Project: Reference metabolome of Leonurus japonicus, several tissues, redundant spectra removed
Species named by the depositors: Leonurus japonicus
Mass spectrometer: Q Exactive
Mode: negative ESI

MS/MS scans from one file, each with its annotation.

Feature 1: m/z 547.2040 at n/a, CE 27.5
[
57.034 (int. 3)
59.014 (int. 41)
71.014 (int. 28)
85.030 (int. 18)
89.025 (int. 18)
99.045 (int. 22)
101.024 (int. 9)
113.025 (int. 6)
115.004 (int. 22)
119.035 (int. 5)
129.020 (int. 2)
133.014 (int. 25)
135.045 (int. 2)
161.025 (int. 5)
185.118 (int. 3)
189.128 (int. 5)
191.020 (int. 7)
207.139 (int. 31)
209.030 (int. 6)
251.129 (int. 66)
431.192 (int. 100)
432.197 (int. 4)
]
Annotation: The ion is C24H35O14-.
Assigned peaks: 59.014 C2H3O2- | 71.014 C3H3O2- | 85.030 C4H5O2- | 89.025 C3H5O3- | 99.045 C5H7O2- | 101.024 C4H5O3- | 113.025 C5H5O3- | 115.004 C4H3O4- | 119.035 C4H7O4- | 133.014 C4H5O5- | 161.025 C9H5O3- | 189.128 C13H17O- | 191.020 C6H7O7- | 207.139 C13H19O2- | 209.030 C6H9O8- | 251.129 C14H19O4- | 431.192 C20H31O10- loss of C4H4O4

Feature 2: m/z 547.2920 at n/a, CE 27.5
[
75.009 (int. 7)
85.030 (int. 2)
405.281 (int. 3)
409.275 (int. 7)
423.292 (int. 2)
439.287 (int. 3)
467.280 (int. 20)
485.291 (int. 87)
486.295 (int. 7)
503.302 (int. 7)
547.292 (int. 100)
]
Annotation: Likely formula C30H44O9 ([M-H]-, ion C30H43O9-).
Assigned peaks: 75.009 C2H3O3- | 409.275 C27H37O3- loss of C3H6O6 | 467.280 C29H39O5- loss of CH4O4 | 485.291 C29H41O6- loss of CH2O3 | 503.302 C29H43O7- loss of CO2 | 547.292 C30H43O9- (precursor)

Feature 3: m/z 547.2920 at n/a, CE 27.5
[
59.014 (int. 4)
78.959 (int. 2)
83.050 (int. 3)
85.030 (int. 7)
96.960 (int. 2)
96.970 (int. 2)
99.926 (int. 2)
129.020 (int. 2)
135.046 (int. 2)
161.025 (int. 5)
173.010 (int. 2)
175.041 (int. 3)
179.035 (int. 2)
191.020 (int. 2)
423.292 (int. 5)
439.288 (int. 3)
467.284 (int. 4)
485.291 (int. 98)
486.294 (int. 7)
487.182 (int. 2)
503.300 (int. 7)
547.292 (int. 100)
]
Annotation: Likely formula C30H44O9 ([M-H]-, ion C30H43O9-).
Assigned peaks: 59.014 C2H3O2- | 85.030 C4H5O2- | 161.025 C9H5O3- | 423.292 C28H39O3- loss of C2H4O6 | 485.291 C29H41O6- loss of CH2O3 | 547.292 C30H43O9- (precursor)

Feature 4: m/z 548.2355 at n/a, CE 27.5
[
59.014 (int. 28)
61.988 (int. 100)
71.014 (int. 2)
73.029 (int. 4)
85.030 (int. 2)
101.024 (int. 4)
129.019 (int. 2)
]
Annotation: Best ion formula, uncertain: C24H38NO13-.
Assigned peaks: 59.014 C2H3O2-

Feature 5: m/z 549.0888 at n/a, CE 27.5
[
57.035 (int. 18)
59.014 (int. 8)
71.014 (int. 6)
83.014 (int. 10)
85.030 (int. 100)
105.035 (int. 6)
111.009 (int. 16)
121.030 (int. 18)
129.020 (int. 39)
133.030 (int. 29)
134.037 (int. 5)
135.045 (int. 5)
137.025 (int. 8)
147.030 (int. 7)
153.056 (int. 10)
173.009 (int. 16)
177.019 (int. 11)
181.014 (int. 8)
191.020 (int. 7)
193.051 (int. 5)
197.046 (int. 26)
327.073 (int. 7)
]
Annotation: Likely formula C24H22O15 ([M-H]-, ion C24H21O15-).
Assigned peaks: 57.035 C3H5O- | 59.014 C2H3O2- | 71.014 C3H3O2- | 83.014 C4H3O2- | 85.030 C4H5O2- | 105.035 C7H5O- | 111.009 C5H3O3- | 121.030 C7H5O2- | 129.020 C5H5O4- | 133.030 C8H5O2- | 135.045 C8H7O2- | 137.025 C7H5O3- | 147.030 C5H7O5- | 153.056 C8H9O3- | 173.009 C6H5O6- | 177.019 C9H5O4- | 181.014 C8H5O5- | 191.020 C6H7O7- | 193.051 C10H9O4- | 197.046 C9H9O5- | 327.073 C14H15O9-

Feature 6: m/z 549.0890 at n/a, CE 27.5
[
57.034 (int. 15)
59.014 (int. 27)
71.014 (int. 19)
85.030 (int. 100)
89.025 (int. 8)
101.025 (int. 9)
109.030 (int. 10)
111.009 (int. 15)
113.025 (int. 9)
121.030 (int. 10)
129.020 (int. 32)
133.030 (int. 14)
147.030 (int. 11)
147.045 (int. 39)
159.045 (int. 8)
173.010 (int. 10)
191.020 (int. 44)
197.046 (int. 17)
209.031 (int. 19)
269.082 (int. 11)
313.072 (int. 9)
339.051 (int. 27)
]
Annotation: Likely formula C24H22O15 ([M-H]-, ion C24H21O15-).
Assigned peaks: 57.034 C3H5O- | 59.014 C2H3O2- | 71.014 C3H3O2- | 85.030 C4H5O2- | 89.025 C3H5O3- | 101.025 C4H5O3- | 109.030 C6H5O2- | 111.009 C5H3O3- | 113.025 C5H5O3- | 121.030 C7H5O2- | 129.020 C5H5O4- | 133.030 C8H5O2- | 147.030 C5H7O5- | 147.045 C9H7O2- | 159.045 C10H7O2- | 173.010 C6H5O6- | 191.020 C6H7O7- | 197.046 C9H9O5- | 209.031 C6H9O8- | 269.082 C16H13O4- | 313.072 C17H13O6- | 339.051 C18H11O7-

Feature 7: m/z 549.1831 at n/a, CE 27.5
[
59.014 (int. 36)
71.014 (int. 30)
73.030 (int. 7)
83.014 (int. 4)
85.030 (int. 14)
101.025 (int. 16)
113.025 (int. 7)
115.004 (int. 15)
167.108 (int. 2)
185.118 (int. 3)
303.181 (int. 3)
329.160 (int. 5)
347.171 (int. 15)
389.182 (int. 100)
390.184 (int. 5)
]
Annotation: The ion is C23H33O15-.
Assigned peaks: 59.014 C2H3O2- | 71.014 C3H3O2- | 73.030 C3H5O2- | 85.030 C4H5O2- | 101.025 C4H5O3- | 113.025 C5H5O3- | 115.004 C4H3O4- | 329.160 C16H25O7- | 347.171 C16H27O8- | 389.182 C18H29O9- loss of C5H4O6

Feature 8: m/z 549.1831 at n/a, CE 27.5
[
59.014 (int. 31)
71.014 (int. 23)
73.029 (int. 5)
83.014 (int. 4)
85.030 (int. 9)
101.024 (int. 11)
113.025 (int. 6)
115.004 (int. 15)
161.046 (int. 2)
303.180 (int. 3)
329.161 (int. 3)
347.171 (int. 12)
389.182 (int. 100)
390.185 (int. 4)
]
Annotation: The ion is C23H33O15-.
Assigned peaks: 59.014 C2H3O2- | 71.014 C3H3O2- | 73.029 C3H5O2- | 85.030 C4H5O2- | 101.024 C4H5O3- | 113.025 C5H5O3- | 115.004 C4H3O4- | 347.171 C16H27O8- | 389.182 C18H29O9- loss of C5H4O6
